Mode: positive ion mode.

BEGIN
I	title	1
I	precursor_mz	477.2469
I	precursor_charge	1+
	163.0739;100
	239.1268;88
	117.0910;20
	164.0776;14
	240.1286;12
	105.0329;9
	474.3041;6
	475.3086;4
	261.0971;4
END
The ion is C26H37O8+. tR 4.1 min.
Annotated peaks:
- 105.0329 C7H5O+
- 117.0910 C6H13O2+
- 163.0739 C10H11O2+
- 239.1268 C13H19O4+

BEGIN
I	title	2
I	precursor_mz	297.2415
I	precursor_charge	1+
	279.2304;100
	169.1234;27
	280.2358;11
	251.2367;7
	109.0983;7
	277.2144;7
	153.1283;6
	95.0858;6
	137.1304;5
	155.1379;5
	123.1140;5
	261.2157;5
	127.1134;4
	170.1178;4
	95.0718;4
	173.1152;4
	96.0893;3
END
The ion is C18H33O3+. tR 6.3 min.
Annotated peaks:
- 95.0858 C7H11+
- 153.1283 C10H17O+
- 169.1234 C10H17O2+
- 251.2367 C17H31O+ (loss of CH2O2)
- 279.2304 C18H31O2+ (loss of H2O)

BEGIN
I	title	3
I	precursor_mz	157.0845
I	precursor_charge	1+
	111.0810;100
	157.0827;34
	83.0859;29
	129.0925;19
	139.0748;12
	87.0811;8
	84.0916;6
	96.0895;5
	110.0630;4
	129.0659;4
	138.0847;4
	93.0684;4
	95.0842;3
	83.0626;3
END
The ion is C8H13O3+. tR 2.6 min.
Annotated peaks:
- 83.0859 C6H11+ (loss of C2H2O3)
- 87.0811 C5H11O+ (loss of C3H2O2)
- 111.0810 C7H11O+ (loss of CH2O2)
- 129.0925 C7H13O2+ (loss of CO)
- 139.0748 C8H11O2+ (loss of H2O)

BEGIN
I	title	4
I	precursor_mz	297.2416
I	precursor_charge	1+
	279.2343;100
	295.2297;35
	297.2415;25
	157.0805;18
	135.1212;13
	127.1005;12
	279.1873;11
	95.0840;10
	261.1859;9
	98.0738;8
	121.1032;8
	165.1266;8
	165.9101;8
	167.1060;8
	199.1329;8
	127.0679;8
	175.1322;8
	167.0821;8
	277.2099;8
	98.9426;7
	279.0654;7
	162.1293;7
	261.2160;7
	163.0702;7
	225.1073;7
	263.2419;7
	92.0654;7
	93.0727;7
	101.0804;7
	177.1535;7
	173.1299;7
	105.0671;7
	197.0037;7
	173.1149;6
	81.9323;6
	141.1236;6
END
The ion is C18H33O3+. tR 5.7 min.
Annotated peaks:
- 95.0840 C7H11+
- 165.1266 C11H17O+
- 167.1060 C10H15O2+
- 175.1322 C9H19O3+
- 199.1329 C11H19O3+ (loss of C7H14)
- 279.2343 C18H31O2+ (loss of H2O)
- 297.2415 C18H33O3+ (precursor)

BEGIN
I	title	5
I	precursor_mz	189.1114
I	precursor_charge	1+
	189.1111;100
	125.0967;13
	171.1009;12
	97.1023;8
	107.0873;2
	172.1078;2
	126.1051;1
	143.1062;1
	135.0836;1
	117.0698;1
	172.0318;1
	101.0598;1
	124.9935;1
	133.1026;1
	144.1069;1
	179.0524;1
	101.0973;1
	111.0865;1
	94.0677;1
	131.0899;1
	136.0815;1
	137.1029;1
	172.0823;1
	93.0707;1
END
C9H16O4, seen as [M+H]+. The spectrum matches Azelaic acid, O=C(O)CCCCCCCC(=O)O (MSI level 2). Lipid shorthand: FA 9:1;O2. tR 3.1 min.
Annotated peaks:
- 93.0707 C7H9+ (loss of C2H8O4)
- 97.1023 C7H13+ (loss of C2H4O4)
- 101.0973 C6H13O+ (loss of C3H4O3)
- 107.0873 C8H11+ (loss of CH6O4)
- 125.0967 C8H13O+ (loss of CH2O2 + H2O)
- 143.1062 C8H15O2+ (loss of CH2O2)
- 171.1009 C9H15O3+ (loss of H2O)
- 189.1111 C9H17O4+ (precursor)

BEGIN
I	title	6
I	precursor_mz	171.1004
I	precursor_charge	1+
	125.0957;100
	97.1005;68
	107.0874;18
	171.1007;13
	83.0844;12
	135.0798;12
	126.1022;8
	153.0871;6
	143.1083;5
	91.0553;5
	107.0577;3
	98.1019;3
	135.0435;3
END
The ion is C9H15O3+. tR 3.1 min.
Annotated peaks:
- 83.0844 C6H11+ (loss of C3H4O3)
- 91.0553 C7H7+ (loss of C2H8O3)
- 97.1005 C7H13+ (loss of C2H2O3)
- 107.0874 C8H11+ (loss of CH2O2 + H2O)
- 125.0957 C8H13O+ (loss of CH2O2)
- 135.0798 C9H11O+ (loss of 2 H2O)
- 143.1083 C8H15O2+ (loss of CO)
- 171.1007 C9H15O3+ (precursor)

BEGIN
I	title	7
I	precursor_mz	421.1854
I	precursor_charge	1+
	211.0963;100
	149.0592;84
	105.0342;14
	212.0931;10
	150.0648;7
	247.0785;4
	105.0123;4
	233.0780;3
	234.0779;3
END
The ion is C22H29O8+. tR 3.3 min.
Annotated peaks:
- 105.0342 C7H5O+
- 149.0592 C9H9O2+
- 211.0963 C11H15O4+

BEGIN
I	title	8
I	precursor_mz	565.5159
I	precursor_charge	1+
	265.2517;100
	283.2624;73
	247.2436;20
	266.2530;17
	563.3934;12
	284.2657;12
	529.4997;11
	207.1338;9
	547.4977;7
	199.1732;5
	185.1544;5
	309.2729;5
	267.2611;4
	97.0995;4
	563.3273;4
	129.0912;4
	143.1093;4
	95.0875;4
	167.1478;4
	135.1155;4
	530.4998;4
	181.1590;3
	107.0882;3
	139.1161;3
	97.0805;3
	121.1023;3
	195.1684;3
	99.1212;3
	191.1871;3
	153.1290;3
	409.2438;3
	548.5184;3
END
The ion is C36H69O4+. tR 7.7 min.
Annotated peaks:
- 97.0995 C7H13+
- 129.0912 C7H13O2+
- 185.1544 C11H21O2+
- 247.2436 C18H31+
- 265.2517 C18H33O+
- 283.2624 C18H35O2+
- 529.4997 C36H65O2+ (loss of 2 H2O)

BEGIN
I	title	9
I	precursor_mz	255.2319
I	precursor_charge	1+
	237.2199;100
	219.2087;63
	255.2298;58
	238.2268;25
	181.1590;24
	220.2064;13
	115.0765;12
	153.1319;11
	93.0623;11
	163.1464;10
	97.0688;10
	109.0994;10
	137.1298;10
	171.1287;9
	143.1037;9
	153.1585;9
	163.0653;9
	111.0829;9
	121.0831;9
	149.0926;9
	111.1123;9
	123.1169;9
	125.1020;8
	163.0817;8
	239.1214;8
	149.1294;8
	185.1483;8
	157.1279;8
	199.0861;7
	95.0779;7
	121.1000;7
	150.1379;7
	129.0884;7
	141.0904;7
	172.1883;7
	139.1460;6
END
The ion is C16H31O2+. tR 5.7 min.
Annotated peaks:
- 115.0765 C6H11O2+
- 121.1000 C9H13+
- 123.1169 C9H15+
- 141.0904 C8H13O2+
- 181.1590 C12H21O+ (loss of C4H10O)
- 219.2087 C16H27+ (loss of 2 H2O)
- 237.2199 C16H29O+ (loss of H2O)
- 255.2298 C16H31O2+ (precursor)
Possible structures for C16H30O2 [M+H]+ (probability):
- 5-Dodecyldihydro-2(3H)-furanone, CCCCCCCCCCCCC1CCC(=O)O1 (13%)
- not listed (87%)

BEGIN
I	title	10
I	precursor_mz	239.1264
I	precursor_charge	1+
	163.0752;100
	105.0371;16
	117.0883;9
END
Ion C13H19O4+, likely [M+H]+ of C13H18O4; structure open. tR 7.8 min.
Annotated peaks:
- 163.0752 C10H11O2+ (loss of C3H8O2)
Possible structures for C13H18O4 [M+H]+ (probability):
- 1-(2-hydroxypropoxy)propan-2-yl benzoate, CC(O)COCC(C)OC(=O)c1ccccc1 (30%)
- 3-(3-hydroxypropoxy)propyl benzoate, O=C(OCCCOCCCO)c1ccccc1 (12%)
- 2-(2-hydroxypropoxy)propyl benzoate, CC(O)COC(C)COC(=O)c1ccccc1 (6%)
- 1-(1-hydroxypropan-2-yloxy)propan-2-yl benzoate, CC(CO)OCC(C)OC(=O)c1ccccc1 (6%)
- 2-(1-hydroxypropan-2-yloxy)propyl benzoate, CC(CO)OC(C)COC(=O)c1ccccc1 (3%)
- not listed (43%)

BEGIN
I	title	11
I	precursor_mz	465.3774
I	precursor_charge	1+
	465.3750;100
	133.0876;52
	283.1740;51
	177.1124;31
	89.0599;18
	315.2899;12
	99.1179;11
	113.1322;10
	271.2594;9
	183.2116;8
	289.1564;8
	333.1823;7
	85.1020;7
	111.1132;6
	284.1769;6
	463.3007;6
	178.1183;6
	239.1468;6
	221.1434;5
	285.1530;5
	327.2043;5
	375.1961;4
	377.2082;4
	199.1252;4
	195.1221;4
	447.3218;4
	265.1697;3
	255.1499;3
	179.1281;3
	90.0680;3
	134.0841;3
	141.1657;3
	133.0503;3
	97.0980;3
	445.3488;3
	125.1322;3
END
Ion C25H53O7+, likely [M+H]+ of C25H52O7; structure open. tR 6.6 min.
Annotated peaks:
- 85.1020 C6H13+
- 99.1179 C7H15+
- 113.1322 C8H17+
- 125.1322 C9H17+
- 133.0503 C5H9O4+
- 179.1281 C8H19O4+
- 183.2116 C13H27+
- 195.1221 C8H19O5+
- 239.1468 C10H23O6+
- 283.1740 C12H27O7+
- 315.2899 C19H39O3+
- 465.3750 C25H53O7+ (precursor)
Possible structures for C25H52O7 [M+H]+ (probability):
- CCCCCCCCCCCCCOCCOCCOCCOCCOCCOCCO (34%)
- CC(C)CCCCCCCCCCOCCOCCOCCOCCOCCOCCO (13%)
- not listed (53%)

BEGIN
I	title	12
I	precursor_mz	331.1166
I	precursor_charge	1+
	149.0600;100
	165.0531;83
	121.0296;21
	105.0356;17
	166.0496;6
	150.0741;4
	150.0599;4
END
Ion C18H19O6+, likely [M+H]+ of C18H18O6; structure open. tR 5.6 min.
Annotated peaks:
- 121.0296 C7H5O2+
- 149.0600 C9H9O2+
- 165.0531 C9H9O3+
Possible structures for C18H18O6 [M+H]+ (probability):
- O=C(OCCOCCOC(=O)c1ccc(O)cc1)c1ccccc1 (in silico) (15%)
- O=C(OCCOCCOC(=O)c1ccccc1O)c1ccccc1 (in silico) (3%)
- not listed (82%)

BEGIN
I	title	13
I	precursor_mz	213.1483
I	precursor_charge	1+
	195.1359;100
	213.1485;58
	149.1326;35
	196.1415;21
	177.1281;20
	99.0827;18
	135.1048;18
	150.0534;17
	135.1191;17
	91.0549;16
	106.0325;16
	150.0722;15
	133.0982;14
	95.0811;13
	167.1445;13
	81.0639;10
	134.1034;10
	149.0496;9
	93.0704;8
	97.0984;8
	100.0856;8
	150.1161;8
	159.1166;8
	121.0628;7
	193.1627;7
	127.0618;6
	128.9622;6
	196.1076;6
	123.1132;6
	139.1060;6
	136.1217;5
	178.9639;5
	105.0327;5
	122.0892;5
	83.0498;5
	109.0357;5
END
The ion is C12H21O3+. tR 4.1 min.
Annotated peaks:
- 83.0498 C5H7O+
- 91.0549 C7H7+
- 93.0704 C7H9+
- 105.0327 C7H5O+
- 149.1326 C11H17+ (loss of CH2O2 + H2O)
- 159.1166 C12H15+ (loss of 3 H2O)
- 167.1445 C11H19O+ (loss of CH2O2)
- 177.1281 C12H17O+ (loss of 2 H2O)
- 195.1359 C12H19O2+ (loss of H2O)
- 213.1485 C12H21O3+ (precursor)
Possible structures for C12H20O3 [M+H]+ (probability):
- Dihydrojasmonic Acid, CCCCCC1C(=O)CCC1CC(=O)O (9%)
- Alkyldihydropyrone C, CCC(C)CCC1CC(O)=C(C)C(=O)O1 (7%)
- not listed (84%)

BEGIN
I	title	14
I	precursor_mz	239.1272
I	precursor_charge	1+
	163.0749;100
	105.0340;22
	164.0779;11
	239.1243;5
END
Ion C13H19O4+, likely [M+H]+ of C13H18O4; structure open. tR 3.9 min.
Annotated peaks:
- 105.0340 C7H5O+
- 163.0749 C10H11O2+ (loss of C3H8O2)
Possible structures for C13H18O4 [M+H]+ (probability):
- 1-(2-hydroxypropoxy)propan-2-yl benzoate, CC(O)COCC(C)OC(=O)c1ccccc1 (30%)
- 3-(3-hydroxypropoxy)propyl benzoate, O=C(OCCCOCCCO)c1ccccc1 (12%)
- 2-(2-hydroxypropoxy)propyl benzoate, CC(O)COC(C)COC(=O)c1ccccc1 (6%)
- 1-(1-hydroxypropan-2-yloxy)propan-2-yl benzoate, CC(CO)OCC(C)OC(=O)c1ccccc1 (6%)
- 2-(1-hydroxypropan-2-yloxy)propyl benzoate, CC(CO)OC(C)COC(=O)c1ccccc1 (3%)
- not listed (43%)

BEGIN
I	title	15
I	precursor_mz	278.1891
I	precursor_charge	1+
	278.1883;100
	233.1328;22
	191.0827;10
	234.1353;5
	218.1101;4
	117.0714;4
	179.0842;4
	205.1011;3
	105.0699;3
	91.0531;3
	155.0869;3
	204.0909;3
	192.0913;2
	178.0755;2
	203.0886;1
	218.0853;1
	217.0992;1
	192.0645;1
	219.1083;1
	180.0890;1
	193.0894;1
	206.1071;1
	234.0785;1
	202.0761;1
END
The ion is C20H24N+. Class: Dibenzocycloheptenes. tR 4.1 min.
Annotated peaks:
- 91.0531 C7H7+
- 105.0699 C8H9+
- 117.0714 C9H9+
- 155.0869 C12H11+
- 179.0842 C14H11+ (loss of C6H13N)
- 205.1011 C16H13+ (loss of C4H11N)
- 233.1328 C18H17+ (loss of C2H7N)
- 278.1883 C20H24N+ (precursor)

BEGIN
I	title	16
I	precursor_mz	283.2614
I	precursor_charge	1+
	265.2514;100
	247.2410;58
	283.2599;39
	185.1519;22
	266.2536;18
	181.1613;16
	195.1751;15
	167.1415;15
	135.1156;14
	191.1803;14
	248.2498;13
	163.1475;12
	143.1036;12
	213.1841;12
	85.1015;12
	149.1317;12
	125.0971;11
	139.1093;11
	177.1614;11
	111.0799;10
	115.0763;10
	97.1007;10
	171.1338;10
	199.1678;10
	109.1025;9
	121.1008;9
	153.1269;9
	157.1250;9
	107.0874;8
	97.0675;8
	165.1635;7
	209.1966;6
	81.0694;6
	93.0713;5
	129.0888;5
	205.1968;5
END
The ion is C18H35O2+. tR 6.4 min.
Annotated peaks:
- 81.0694 C6H9+
- 85.1015 C6H13+
- 93.0713 C7H9+
- 97.1007 C7H13+
- 109.1025 C8H13+
- 111.0799 C7H11O+
- 115.0763 C6H11O2+
- 121.1008 C9H13+
- 125.0971 C8H13O+
- 135.1156 C10H15+
- 149.1317 C11H17+
- 153.1269 C10H17O+
- 165.1635 C12H21+
- 167.1415 C11H19O+
- 185.1519 C11H21O2+ (loss of C7H14)
- 195.1751 C13H23O+ (loss of C5H12O)
- 199.1678 C12H23O2+ (loss of C6H12)
- 205.1968 C15H25+ (loss of C3H10O2)
- 213.1841 C13H25O2+ (loss of C5H10)
- 247.2410 C18H31+ (loss of 2 H2O)
- 265.2514 C18H33O+ (loss of H2O)

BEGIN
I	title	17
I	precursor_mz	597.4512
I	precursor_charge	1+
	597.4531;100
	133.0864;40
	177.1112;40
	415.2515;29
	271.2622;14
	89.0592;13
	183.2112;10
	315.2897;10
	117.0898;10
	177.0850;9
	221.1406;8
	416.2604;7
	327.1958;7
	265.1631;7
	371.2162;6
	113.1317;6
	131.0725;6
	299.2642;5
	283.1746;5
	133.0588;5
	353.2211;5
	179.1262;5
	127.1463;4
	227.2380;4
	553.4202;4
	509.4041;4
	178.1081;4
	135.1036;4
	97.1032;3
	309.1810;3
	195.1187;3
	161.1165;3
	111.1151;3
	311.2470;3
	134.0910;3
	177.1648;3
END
Ion C31H65O10+, likely [M+H]+ of C31H64O10; structure open. Class: Organooxygen compounds. tR 6.7 min.
Annotated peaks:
- 89.0592 C4H9O2+
- 111.1151 C8H15+
- 113.1317 C8H17+
- 117.0898 C6H13O2+
- 133.0864 C6H13O3+
- 161.1165 C8H17O3+
- 177.1112 C8H17O4+
- 177.1648 C13H21+
- 179.1262 C8H19O4+
- 183.2112 C13H27+
- 195.1187 C15H15+
- 221.1406 C10H21O5+
- 227.2380 C15H31O+
- 265.1631 C12H25O6+
- 271.2622 C17H35O2+
- 283.1746 C12H27O7+
- 315.2897 C19H39O3+
- 353.2211 C16H33O8+
- 415.2515 C18H39O10+
- 509.4041 C27H57O8+ (loss of C4H8O2)
- 597.4531 C31H65O10+ (precursor)
Possible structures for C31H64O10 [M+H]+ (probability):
- CCCCCCCCCCCCCOCCOCCOCCOCCOCCOCCOCCOCCOCCO (16%)
- CC(C)CCCCCCCCCCOCCOCCOCCOCCOCCOCCOCCOCCOCCO (5%)
- not listed (79%)

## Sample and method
Source: Homo sapiens
Acquired on: maXis
Extract: 80% methanol
Material: skin swab
Method: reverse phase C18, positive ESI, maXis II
Clinical group: deceased
Treatment: decomposition of donor body outdoors
Data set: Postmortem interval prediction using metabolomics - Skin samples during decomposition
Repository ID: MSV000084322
